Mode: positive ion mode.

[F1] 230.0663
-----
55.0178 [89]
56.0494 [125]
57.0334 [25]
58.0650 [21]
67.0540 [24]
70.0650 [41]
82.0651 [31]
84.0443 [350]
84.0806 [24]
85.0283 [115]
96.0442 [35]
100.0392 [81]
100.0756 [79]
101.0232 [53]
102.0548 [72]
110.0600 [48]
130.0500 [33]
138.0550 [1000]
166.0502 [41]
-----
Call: Ion formula C9H12NO6+; adduct and structure open. Observed at 1.2 min.
Peaks:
m/z 166.0502 C8H8NO3+ (loss of CH2O2 + H2O)
m/z 138.0550 C7H8NO2+ (loss of C2H4O4)
m/z 110.0600 C6H8NO+
m/z 102.0548 C4H8NO2+
m/z 101.0232 C4H5O3+
m/z 100.0756 C5H10NO+
m/z 100.0392 C4H6NO2+
m/z 85.0283 C4H5O2+
m/z 84.0443 C4H6NO+
m/z 70.0650 C4H8N+
m/z 56.0494 C3H6N+
m/z 55.0178 C3H3O+

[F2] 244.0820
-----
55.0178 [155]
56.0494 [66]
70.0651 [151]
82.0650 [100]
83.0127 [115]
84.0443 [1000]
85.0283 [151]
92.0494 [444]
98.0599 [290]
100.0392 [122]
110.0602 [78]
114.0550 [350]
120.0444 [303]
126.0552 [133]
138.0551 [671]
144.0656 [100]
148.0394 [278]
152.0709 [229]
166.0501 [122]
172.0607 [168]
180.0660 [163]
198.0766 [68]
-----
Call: C10H14NO6+; most likely C10H13NO6 as [M+H]+. No structure assigned. Observed at 1.6 min.
Peaks:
m/z 198.0766 C9H12NO4+ (loss of CH2O2)
m/z 180.0660 C9H10NO3+ (loss of CH2O2 + H2O)
m/z 172.0607 C7H10NO4+ (loss of C3H4O2)
m/z 166.0501 C8H8NO3+ (loss of C2H6O3)
m/z 152.0709 C8H10NO2+ (loss of C2H4O4)
m/z 148.0394 C8H6NO2+ (loss of C2H8O4)
m/z 144.0656 C6H10NO3+
m/z 138.0551 C7H8NO2+
m/z 126.0552 C6H8NO2+
m/z 120.0444 C7H6NO+
m/z 114.0550 C5H8NO2+
m/z 110.0602 C6H8NO+
m/z 100.0392 C4H6NO2+
m/z 98.0599 C5H8NO+
m/z 92.0494 C6H6N+
m/z 85.0283 C4H5O2+
m/z 84.0443 C4H6NO+
m/z 83.0127 C4H3O2+
m/z 82.0650 C5H8N+
m/z 70.0651 C4H8N+
m/z 56.0494 C3H6N+
m/z 55.0178 C3H3O+

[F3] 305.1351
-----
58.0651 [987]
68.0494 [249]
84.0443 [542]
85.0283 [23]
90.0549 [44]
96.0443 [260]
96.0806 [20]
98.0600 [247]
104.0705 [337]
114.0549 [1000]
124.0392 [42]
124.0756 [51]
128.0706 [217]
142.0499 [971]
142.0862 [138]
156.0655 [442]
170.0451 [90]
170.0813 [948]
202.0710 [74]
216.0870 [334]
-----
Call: C12H21N2O7+; most likely C12H20N2O7 as [M+H]+. No structure assigned. Class: Carboxylic acids and derivatives. Observed at 1.5 min.
Peaks:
m/z 216.0870 C9H14NO5+ (loss of C3H7NO2)
m/z 202.0710 C8H12NO5+
m/z 170.0813 C8H12NO3+
m/z 170.0451 C7H8NO4+
m/z 156.0655 C7H10NO3+
m/z 142.0862 C7H12NO2+
m/z 142.0499 C6H8NO3+
m/z 128.0706 C6H10NO2+
m/z 124.0756 C7H10NO+
m/z 124.0392 C6H6NO2+
m/z 114.0549 C5H8NO2+
m/z 104.0705 C4H10NO2+
m/z 98.0600 C5H8NO+
m/z 96.0443 C5H6NO+
m/z 90.0549 C3H8NO2+
m/z 84.0443 C4H6NO+
m/z 68.0494 C4H6N+
m/z 58.0651 C3H8N+

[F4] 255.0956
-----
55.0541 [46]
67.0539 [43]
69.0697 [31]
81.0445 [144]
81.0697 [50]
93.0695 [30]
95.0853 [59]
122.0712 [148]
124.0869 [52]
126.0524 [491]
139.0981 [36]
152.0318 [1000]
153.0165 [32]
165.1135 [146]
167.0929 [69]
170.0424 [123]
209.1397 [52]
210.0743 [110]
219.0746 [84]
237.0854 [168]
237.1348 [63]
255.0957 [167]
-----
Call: C9H16N2NaO5+; most likely C9H16N2O5 as [M+Na]+. No structure assigned. Class: Carboxylic acids and derivatives. Observed at 1.2 min.
Candidates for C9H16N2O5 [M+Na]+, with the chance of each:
gamma-Glutamyl-2-aminobutyric acid, CCC(NC(=O)CCC(N)C(=O)O)C(=O)O 0.19
gamma-Glutamyl-GABA, NC(CCC(=O)NCCCC(=O)O)C(=O)O 0.14
none of these 0.67
Peaks:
m/z 255.0957 precursor
m/z 237.0854 C9H14N2NaO4+ (loss of H2O)
m/z 210.0743 C8H13NNaO4+ (loss of CH3NO)
m/z 170.0424 C5H9NNaO4+ (loss of C4H7NO)
m/z 152.0318 C5H7NNaO3+
m/z 126.0524 C4H9NNaO2+
m/z 95.0853 C7H11+
m/z 81.0697 C6H9+
m/z 81.0445 C4H5N2+
m/z 67.0539 C5H7+
m/z 55.0541 C4H7+

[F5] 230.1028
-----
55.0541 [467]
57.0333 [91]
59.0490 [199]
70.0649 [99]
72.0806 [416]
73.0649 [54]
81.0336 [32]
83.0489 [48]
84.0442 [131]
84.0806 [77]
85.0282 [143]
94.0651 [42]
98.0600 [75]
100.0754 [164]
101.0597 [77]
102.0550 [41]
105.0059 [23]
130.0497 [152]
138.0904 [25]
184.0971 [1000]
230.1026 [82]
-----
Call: C10H16NO5+; most likely C10H15NO5 as [M+H]+. No structure assigned. Observed at 1.7 min.
Candidates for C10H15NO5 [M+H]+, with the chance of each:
CC(C)C(C(=O)O)N1C(=O)CCC1C(=O)O (in silico) 0.16
CC(C)C(C(=O)O)N1CC(C(=O)O)CC1=O 0.05
none of these 0.79
Peaks:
m/z 230.1026 precursor
m/z 184.0971 C9H14NO3+ (loss of CH2O2)
m/z 130.0497 C5H8NO3+
m/z 102.0550 C4H8NO2+
m/z 101.0597 C5H9O2+
m/z 100.0754 C5H10NO+
m/z 98.0600 C5H8NO+
m/z 94.0651 C6H8N+
m/z 85.0282 C4H5O2+
m/z 84.0806 C5H10N+
m/z 84.0442 C4H6NO+
m/z 83.0489 C5H7O+
m/z 73.0649 C4H9O+
m/z 72.0806 C4H10N+
m/z 70.0649 C4H8N+
m/z 59.0490 C3H7O+
m/z 57.0333 C3H5O+
m/z 55.0541 C4H7+

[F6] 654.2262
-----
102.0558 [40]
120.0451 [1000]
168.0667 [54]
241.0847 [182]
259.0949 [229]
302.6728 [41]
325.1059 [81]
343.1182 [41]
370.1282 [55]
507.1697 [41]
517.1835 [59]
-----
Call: C27H36N5O14+; most likely C27H35N5O14 as [M+H]+. No structure assigned. Class: Carboxylic acids and derivatives. Observed at 1.6 min.
Candidates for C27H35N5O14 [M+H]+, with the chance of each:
Nc1ccc(C(=O)NC(CCC(=O)NC(CCC(=O)NC(CCC(=O)NC(CCC(=O)O)C(=O)O)C(=O)O)C(=O)O)C(=O)O)cc1 (in silico) 0.22
none of these 0.78
Peaks:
m/z 370.1282 C20H20NO6+
m/z 325.1059 C19H17O5+
m/z 259.0949 C13H13N3O3+•
m/z 120.0451 C7H6NO+

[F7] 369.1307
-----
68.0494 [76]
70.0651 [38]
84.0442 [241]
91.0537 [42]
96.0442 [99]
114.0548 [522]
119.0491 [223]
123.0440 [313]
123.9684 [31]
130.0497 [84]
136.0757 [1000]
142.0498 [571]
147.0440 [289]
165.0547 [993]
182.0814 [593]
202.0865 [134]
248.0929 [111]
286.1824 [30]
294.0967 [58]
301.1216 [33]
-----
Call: Level 3: related to the [M+H]+ ion of alpha-Glutamyl-Tyrosine, NC(CCC(=O)O)C(=O)NC(Cc1ccc(O)cc1)C(=O)O, with +C2H2O2 (+58.0055 Da). So [M+H]+ of C16H20N2O8. The formula is firmer than the structure. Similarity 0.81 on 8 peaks. Observed at 1.8 min.
Peaks:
m/z 182.0814 C9H12NO3+
m/z 165.0547 C9H9O3+
m/z 147.0440 C9H7O2+
m/z 142.0498 C6H8NO3+
m/z 136.0757 C8H10NO+
m/z 123.0440 C7H7O2+
m/z 119.0491 C8H7O+
m/z 114.0548 C5H8NO2+
m/z 84.0442 C4H6NO+

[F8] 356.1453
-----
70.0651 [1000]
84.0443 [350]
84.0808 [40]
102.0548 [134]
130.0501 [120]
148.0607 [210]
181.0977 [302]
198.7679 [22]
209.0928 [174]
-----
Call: C15H22N3O7+; most likely C15H21N3O7 as [M+H]+. No structure assigned. Observed at 1.8 min.
Candidates, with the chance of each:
O=C(O)CCC(NC(=O)C1CCCN1C(=O)C1CCC(=O)N1)C(=O)O as [M+H]+ (in silico) 0.18
Glu-Pro-Glu, NC(CCC(=O)O)C(=O)N1CCCC1C(=O)NC(CCC(=O)O)C(=O)O as [M+H-H2O]+ 0.04
none of these 0.78
Peaks:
m/z 209.0928 C10H13N2O3+
m/z 181.0977 C9H13N2O2+
m/z 148.0607 C5H10NO4+
m/z 130.0501 C5H8NO3+
m/z 102.0548 C4H8NO2+
m/z 84.0808 C5H10N+
m/z 84.0443 C4H6NO+
m/z 70.0651 C4H8N+

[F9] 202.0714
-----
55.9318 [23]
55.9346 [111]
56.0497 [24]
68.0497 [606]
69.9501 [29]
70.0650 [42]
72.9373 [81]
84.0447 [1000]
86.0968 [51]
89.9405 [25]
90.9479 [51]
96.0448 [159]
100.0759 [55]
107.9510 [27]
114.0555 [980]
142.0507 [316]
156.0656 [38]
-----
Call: Ion formula C8H12NO5+; adduct and structure open. Observed at 1.5 min.
Candidates, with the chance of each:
1-(2-carboxyethyl)-5-oxopyrrolidine-2-carboxylic acid, O=C(O)CCN1C(=O)CCC1C(=O)O as [M+H]+ 0.29
2-(1-carboxyethylamino)pentanedioic acid, CC(NC(CCC(=O)O)C(=O)O)C(=O)O as [M+H-H2O]+ 0.04
none of these 0.67
Peaks:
m/z 142.0507 C6H8NO3+ (loss of C2H4O2)
m/z 114.0555 C5H8NO2+ (loss of C3H4O3)
m/z 100.0759 C5H10NO+
m/z 96.0448 C5H6NO+
m/z 86.0968 C5H12N+
m/z 84.0447 C4H6NO+
m/z 70.0650 C4H8N+
m/z 68.0497 C4H6N+

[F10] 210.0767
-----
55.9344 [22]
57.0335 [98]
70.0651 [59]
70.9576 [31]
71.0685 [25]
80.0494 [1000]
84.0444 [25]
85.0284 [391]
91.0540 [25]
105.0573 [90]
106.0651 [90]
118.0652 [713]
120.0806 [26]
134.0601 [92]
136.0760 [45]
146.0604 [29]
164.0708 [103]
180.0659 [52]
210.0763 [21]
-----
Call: Ion formula C10H12NO4+; adduct and structure open. Observed at 1.5 min.
Peaks:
m/z 210.0763 precursor
m/z 180.0659 C9H10NO3+ (loss of CH2O)
m/z 164.0708 C9H10NO2+ (loss of CH2O2)
m/z 136.0760 C8H10NO+ (loss of C2H2O3)
m/z 134.0601 C8H8NO+ (loss of C2H4O3)
m/z 118.0652 C8H8N+ (loss of C2H4O4)
m/z 106.0651 C7H8N+
m/z 85.0284 C4H5O2+
m/z 80.0494 C5H6N+
m/z 70.0651 C4H8N+
m/z 57.0335 C3H5O+

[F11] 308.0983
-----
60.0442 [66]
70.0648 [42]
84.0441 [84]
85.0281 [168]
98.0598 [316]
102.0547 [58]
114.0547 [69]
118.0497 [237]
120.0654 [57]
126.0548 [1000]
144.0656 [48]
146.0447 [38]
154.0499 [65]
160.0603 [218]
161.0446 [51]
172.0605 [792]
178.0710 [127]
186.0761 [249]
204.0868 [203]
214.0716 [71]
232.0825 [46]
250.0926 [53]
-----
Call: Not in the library, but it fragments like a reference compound (O=C(O)CCC(=O)OCCC(NC(CCC(=O)O)C(=O)O)C(=O)O) offset by -42.0106 = -C2H2O. So [M+H]+ of C11H17NO9. The formula is firmer than the structure. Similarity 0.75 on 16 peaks. Observed at 1.3 min.
Peaks:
m/z 250.0926 C9H16NO7+ (loss of C2H2O2)
m/z 214.0716 C9H12NO5+ (loss of C2H6O4)
m/z 204.0868 C8H14NO5+
m/z 186.0761 C8H12NO4+
m/z 178.0710 C6H12NO5+
m/z 172.0605 C7H10NO4+
m/z 144.0656 C6H10NO3+
m/z 126.0548 C6H8NO2+
m/z 114.0547 C5H8NO2+
m/z 102.0547 C4H8NO2+
m/z 98.0598 C5H8NO+
m/z 85.0281 C4H5O2+
m/z 84.0441 C4H6NO+
m/z 60.0442 C2H6NO+

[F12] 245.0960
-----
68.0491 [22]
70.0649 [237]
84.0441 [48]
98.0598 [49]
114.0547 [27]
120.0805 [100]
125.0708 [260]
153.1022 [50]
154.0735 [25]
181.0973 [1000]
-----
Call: C10H17N2O3S+; most likely C10H16N2O3S as [M+H]+. No structure assigned. Class: Carboxylic acids and derivatives. Observed at 1.7 min.
Candidates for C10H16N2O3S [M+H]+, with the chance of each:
Cyclo(L-Pro-OMet), C[S+]([O-])CCC1NC(=O)C2CCCN2C1=O 0.55
none of these 0.45
Peaks:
m/z 181.0973 C9H13N2O2+ (loss of CH4OS)
m/z 153.1022 C8H13N2O+ (loss of C2H4O2S)
m/z 125.0708 C6H9N2O+
m/z 120.0805 C8H10N+
m/z 98.0598 C5H8NO+
m/z 84.0441 C4H6NO+
m/z 70.0649 C4H8N+

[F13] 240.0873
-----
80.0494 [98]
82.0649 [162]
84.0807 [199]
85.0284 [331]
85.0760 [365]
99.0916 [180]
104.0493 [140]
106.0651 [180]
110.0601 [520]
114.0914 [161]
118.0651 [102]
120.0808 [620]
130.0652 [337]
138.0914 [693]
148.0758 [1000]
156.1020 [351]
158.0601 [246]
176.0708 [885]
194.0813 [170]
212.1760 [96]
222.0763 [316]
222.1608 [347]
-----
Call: Ion formula C11H14NO5+; adduct and structure open. Observed at 1.5 min.
Peaks:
m/z 222.0763 C11H12NO4+ (loss of H2O)
m/z 194.0813 C10H12NO3+ (loss of CH2O2)
m/z 176.0708 C10H10NO2+ (loss of CH2O2 + H2O)
m/z 158.0601 C10H8NO+ (loss of CH6O4)
m/z 156.1020 C8H14NO2+ (loss of C3O3)
m/z 148.0758 C9H10NO+ (loss of C2H4O4)
m/z 138.0914 C8H12NO+
m/z 130.0652 C9H8N+
m/z 120.0808 C8H10N+
m/z 118.0651 C8H8N+
m/z 110.0601 C6H8NO+
m/z 106.0651 C7H8N+
m/z 104.0493 C7H6N+
m/z 85.0284 C4H5O2+
m/z 84.0807 C5H10N+
m/z 82.0649 C5H8N+
m/z 80.0494 C5H6N+

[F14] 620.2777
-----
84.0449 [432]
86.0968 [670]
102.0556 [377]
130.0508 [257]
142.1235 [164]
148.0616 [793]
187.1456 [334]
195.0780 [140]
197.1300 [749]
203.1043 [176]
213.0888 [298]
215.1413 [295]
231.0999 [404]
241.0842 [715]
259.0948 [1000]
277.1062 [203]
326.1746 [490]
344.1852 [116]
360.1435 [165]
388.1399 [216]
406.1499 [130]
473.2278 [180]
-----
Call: C25H42N5O13+; most likely C25H41N5O13 as [M+H]+. No structure assigned. Observed at 1.8 min.
Candidates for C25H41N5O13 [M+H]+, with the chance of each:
CC(C)CC(N)C(=O)NC(C(=O)NC(CCC(=O)O)C(=O)NC(CCC(=O)O)C(=O)NC(CCC(=O)O)C(=O)O)C(C)O (in silico) 0.09
CCC(C)C(N)C(=O)NC(C(=O)NC(CCC(=O)O)C(=O)NC(CCC(=O)O)C(=O)NC(CCC(=O)O)C(=O)O)C(C)O (in silico) 0.04
none of these 0.87
Peaks:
m/z 473.2278 C23H31N5O6+•
m/z 344.1852 C20H26NO4+
m/z 326.1746 C20H24NO3+
m/z 277.1062 C15H17O5+
m/z 259.0948 C13H13N3O3+•
m/z 241.0842 C13H11N3O2+•
m/z 231.0999 C12H13N3O2+•
m/z 215.1413 C13H17N3+•
m/z 213.0888 C12H11N3O+•
m/z 203.1043 C11H13N3O+•
m/z 195.0780 C12H9N3+•
m/z 148.0616 C6H6N5+
m/z 142.1235 C8H16NO+
m/z 102.0556 C4H8NO2+
m/z 86.0968 C5H12N+
m/z 84.0449 C4H6NO+

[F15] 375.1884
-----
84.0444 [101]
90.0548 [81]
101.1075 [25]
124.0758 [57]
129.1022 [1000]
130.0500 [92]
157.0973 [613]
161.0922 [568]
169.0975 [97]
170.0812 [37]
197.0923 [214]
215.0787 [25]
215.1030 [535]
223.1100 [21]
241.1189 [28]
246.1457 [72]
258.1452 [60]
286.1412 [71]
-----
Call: C15H27N4O7+; most likely C15H26N4O7 as [M+H]+. No structure assigned. Class: Carboxylic acids and derivatives. Observed at 1.5 min.
Peaks:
m/z 258.1452 C11H20N3O4+
m/z 215.1030 C9H15N2O4+
m/z 197.0923 C9H13N2O3+
m/z 169.0975 C8H13N2O2+
m/z 161.0922 C6H13N2O3+
m/z 157.0973 C7H13N2O2+
m/z 130.0500 C5H8NO3+
m/z 129.1022 C6H13N2O+
m/z 124.0758 C7H10NO+
m/z 90.0548 C3H8NO2+
m/z 84.0444 C4H6NO+

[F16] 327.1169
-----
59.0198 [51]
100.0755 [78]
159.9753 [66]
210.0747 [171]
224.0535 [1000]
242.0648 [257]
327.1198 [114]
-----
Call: C12H20N2NaO7+; most likely C12H20N2O7 as [M+Na]+. No structure assigned. Class: Carboxylic acids and derivatives. This ion alone may not settle the call. Observed at 1.5 min.
Peaks:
m/z 327.1198 precursor
m/z 242.0648 C10H12NO6+ (loss of C2H8NNaO)
m/z 224.0535 C8H11NNaO5+
m/z 100.0755 C5H10NO+

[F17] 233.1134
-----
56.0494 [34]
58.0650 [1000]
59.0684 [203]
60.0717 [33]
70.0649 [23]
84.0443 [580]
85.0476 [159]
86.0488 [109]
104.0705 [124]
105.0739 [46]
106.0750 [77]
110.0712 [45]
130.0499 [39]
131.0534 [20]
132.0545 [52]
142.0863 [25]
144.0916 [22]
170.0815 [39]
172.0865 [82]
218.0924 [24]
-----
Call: Ion formula C9H17N2O5+; adduct and structure open. This ion alone may not settle the call. Observed at 1.2 min.
Peaks:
m/z 104.0705 C4H10NO2+
m/z 84.0443 C4H6NO+
m/z 58.0650 C3H8N+

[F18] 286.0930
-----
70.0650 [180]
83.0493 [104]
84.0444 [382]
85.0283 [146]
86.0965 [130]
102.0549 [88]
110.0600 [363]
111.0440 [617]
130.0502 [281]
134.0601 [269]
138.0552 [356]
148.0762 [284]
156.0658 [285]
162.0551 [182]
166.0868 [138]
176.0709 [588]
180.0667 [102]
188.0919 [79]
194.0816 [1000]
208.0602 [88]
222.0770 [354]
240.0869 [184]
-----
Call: C12H16NO7+; most likely C12H15NO7 as [M+H]+. No structure assigned. Class: Carboxylic acids and derivatives. Observed at 1.7 min.
Peaks:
m/z 240.0869 C11H14NO5+ (loss of CH2O2)
m/z 208.0602 C10H10NO4+ (loss of C2H6O3)
m/z 194.0816 C10H12NO3+ (loss of C2H4O4)
m/z 188.0919 C8H14NO4+ (loss of C4H2O3)
m/z 176.0709 C10H10NO2+
m/z 166.0868 C9H12NO2+
m/z 162.0551 C9H8NO2+
m/z 156.0658 C7H10NO3+
m/z 148.0762 C9H10NO+
m/z 138.0552 C7H8NO2+
m/z 134.0601 C8H8NO+
m/z 130.0502 C5H8NO3+
m/z 111.0440 C6H7O2+
m/z 110.0600 C6H8NO+
m/z 102.0549 C4H8NO2+
m/z 86.0965 C5H12N+
m/z 85.0283 C4H5O2+
m/z 84.0444 C4H6NO+
m/z 83.0493 C5H7O+
m/z 70.0650 C4H8N+

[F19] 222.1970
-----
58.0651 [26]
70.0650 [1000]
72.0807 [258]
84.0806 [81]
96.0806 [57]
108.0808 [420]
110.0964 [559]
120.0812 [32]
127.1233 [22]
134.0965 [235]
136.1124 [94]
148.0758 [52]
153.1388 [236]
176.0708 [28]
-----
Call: Ion formula C13H24N3+; adduct and structure open. Observed at 1.3 min.
Peaks:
m/z 153.1388 C9H17N2+ (loss of C4H7N)
m/z 136.1124 C9H14N+ (loss of C4H10N2)
m/z 134.0965 C9H12N+ (loss of C4H12N2)
m/z 110.0964 C7H12N+
m/z 108.0808 C7H10N+
m/z 96.0806 C6H10N+
m/z 84.0806 C5H10N+
m/z 72.0807 C4H10N+
m/z 70.0650 C4H8N+

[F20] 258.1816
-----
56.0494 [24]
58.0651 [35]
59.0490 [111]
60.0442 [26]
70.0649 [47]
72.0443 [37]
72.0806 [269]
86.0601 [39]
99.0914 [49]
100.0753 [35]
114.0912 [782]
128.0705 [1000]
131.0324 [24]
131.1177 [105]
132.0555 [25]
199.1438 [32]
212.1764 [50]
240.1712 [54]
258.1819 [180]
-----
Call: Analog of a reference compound (CC(=O)NCCCCNCc1ccc(CO)o1); mass difference +17.0265, +H3N. That gives C12H24N3O3+. Treat the relationship as a lead only. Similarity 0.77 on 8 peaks. Observed at 1.6 min.
Peaks:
m/z 258.1819 precursor
m/z 240.1712 C12H22N3O2+ (loss of H2O)
m/z 212.1764 C11H22N3O+ (loss of CH2O2)
m/z 131.1177 C6H15N2O+
m/z 128.0705 C6H10NO2+
m/z 114.0912 C6H12NO+
m/z 100.0753 C5H10NO+
m/z 72.0806 C4H10N+
m/z 72.0443 C3H6NO+

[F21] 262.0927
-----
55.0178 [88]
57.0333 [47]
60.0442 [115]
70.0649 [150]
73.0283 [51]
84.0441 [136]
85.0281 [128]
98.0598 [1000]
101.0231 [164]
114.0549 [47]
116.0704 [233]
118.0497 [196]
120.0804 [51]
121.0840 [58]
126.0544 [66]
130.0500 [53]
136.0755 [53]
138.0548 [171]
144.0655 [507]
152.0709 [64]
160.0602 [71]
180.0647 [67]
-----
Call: Ion formula C10H16NO7+; adduct and structure open. Class: Carboxylic acids and derivatives. Observed at 1.4 min.
Peaks:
m/z 180.0647 C9H10NO3+ (loss of CH6O4)
m/z 160.0602 C6H10NO4+
m/z 152.0709 C8H10NO2+
m/z 144.0655 C6H10NO3+
m/z 138.0548 C7H8NO2+
m/z 136.0755 C8H10NO+
m/z 130.0500 C5H8NO3+
m/z 126.0544 C6H8NO2+
m/z 120.0804 C8H10N+
m/z 118.0497 C4H8NO3+
m/z 116.0704 C5H10NO2+
m/z 114.0549 C5H8NO2+
m/z 101.0231 C4H5O3+
m/z 98.0598 C5H8NO+
m/z 85.0281 C4H5O2+
m/z 84.0441 C4H6NO+
m/z 73.0283 C3H5O2+
m/z 70.0649 C4H8N+
m/z 60.0442 C2H6NO+
m/z 57.0333 C3H5O+
m/z 55.0178 C3H3O+

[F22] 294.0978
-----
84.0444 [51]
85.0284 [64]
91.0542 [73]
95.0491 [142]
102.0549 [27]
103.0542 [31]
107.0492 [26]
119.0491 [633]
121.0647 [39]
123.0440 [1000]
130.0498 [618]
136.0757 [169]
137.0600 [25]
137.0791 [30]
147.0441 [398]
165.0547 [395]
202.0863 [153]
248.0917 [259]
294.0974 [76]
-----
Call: C14H16NO6+; most likely C14H15NO6 as [M+H]+. No structure assigned. Class: Carboxylic acids and derivatives. Observed at 1.8 min.
Candidates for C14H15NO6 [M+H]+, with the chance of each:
O=C(O)C1CC(=O)N(C(Cc2ccc(O)cc2)C(=O)O)C1 0.22
O=C(O)C1CCC(=O)N1C(Cc1ccc(O)cc1)C(=O)O (in silico) 0.15
none of these 0.63
Peaks:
m/z 294.0974 precursor
m/z 248.0917 C13H14NO4+ (loss of CH2O2)
m/z 202.0863 C12H12NO2+ (loss of C2H4O4)
m/z 165.0547 C9H9O3+
m/z 147.0441 C9H7O2+
m/z 136.0757 C8H10NO+
m/z 130.0498 C5H8NO3+
m/z 123.0440 C7H7O2+
m/z 119.0491 C8H7O+
m/z 95.0491 C6H7O+
m/z 91.0542 C7H7+
m/z 85.0284 C4H5O2+
m/z 84.0444 C4H6NO+

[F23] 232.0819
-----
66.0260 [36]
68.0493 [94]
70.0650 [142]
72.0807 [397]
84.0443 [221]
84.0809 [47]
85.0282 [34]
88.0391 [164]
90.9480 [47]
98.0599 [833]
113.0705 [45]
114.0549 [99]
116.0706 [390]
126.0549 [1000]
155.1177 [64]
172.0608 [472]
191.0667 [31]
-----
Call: C9H14NO6+; most likely C9H13NO6 as [M+H]+. No structure assigned. Class: Carboxylic acids and derivatives. Observed at 1.4 min.
Peaks:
m/z 172.0608 C7H10NO4+ (loss of C2H4O2)
m/z 126.0549 C6H8NO2+
m/z 116.0706 C5H10NO2+
m/z 114.0549 C5H8NO2+
m/z 98.0599 C5H8NO+
m/z 88.0391 C3H6NO2+
m/z 84.0809 C5H10N+
m/z 84.0443 C4H6NO+
m/z 72.0807 C4H10N+
m/z 70.0650 C4H8N+
m/z 68.0493 C4H6N+

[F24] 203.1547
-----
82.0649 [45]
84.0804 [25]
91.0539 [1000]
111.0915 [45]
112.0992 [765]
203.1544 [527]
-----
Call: Ion formula C13H19N2+; adduct and structure open. Observed at 1.5 min.
Peaks:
m/z 203.1544 precursor
m/z 111.0915 C6H11N2+ (loss of C7H8)
m/z 91.0539 C7H7+
m/z 82.0649 C5H8N+

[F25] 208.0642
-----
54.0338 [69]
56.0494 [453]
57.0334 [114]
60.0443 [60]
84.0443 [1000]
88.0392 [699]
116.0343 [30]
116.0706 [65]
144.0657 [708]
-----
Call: C7H14NO4S+; most likely C7H13NO4S as [M+H]+. No structure assigned. Class: Carboxylic acids and derivatives. Observed at 1.3 min.
Peaks:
m/z 144.0657 C6H10NO3+ (loss of CH4OS)
m/z 116.0706 C5H10NO2+ (loss of C2H4O2S)
m/z 88.0392 C3H6NO2+
m/z 84.0443 C4H6NO+
m/z 60.0443 C2H6NO+
m/z 57.0334 C3H5O+
m/z 56.0494 C3H6N+
m/z 54.0338 C3H4N+

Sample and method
Organism or sample type: Escherichia coli
Acquired on: Orbitrap ID-X
Method: Orbitrap ID-X LC-MS/MS
Extract: methanol pellet extraction
Medium: M20
Title: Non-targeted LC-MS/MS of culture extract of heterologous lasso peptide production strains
